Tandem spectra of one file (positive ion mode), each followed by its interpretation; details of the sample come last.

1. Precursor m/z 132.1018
# HIGH (over 25%)
86.0965 [C5H12N+ (CH2O2 lost)]
# MID (5 to 25%)
88.0043; 97.0096; 89.0020; 98.0073; 88.0232
# LOW (up to 5%)
115.9642
What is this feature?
Ion C6H14NO2+, likely [M+H]+ of C6H13NO2; structure open. Class: Carboxylic acids and derivatives. (p = 0.99). Elutes at 360 s.
Structure candidates for C6H13NO2 [M+H]+, most likely first: Leucine, CC(C)CC(N)C(=O)O: 0.13; Isoleucine, CCC(C)C(N)C(=O)O: 0.06; Norleucine, CCCCC(N)C(=O)O: 0.04; none of these: 0.77

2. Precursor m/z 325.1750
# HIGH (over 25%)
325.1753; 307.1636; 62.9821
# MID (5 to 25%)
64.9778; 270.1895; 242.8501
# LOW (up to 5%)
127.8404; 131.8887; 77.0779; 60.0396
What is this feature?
No annotation. Elutes at 347 s.

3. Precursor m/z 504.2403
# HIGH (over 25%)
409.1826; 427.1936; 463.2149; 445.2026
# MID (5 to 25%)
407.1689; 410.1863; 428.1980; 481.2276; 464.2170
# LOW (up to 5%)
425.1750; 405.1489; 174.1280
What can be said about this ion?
Unknown. Elutes at 299 s.

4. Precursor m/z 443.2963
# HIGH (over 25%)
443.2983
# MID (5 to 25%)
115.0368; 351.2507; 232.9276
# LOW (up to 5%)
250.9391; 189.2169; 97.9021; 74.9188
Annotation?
Unknown. Elutes at 289 s.

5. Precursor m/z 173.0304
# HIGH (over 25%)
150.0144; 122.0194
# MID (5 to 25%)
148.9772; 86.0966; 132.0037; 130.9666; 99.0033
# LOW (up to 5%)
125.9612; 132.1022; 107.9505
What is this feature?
Unassigned. Elutes at 196 s.
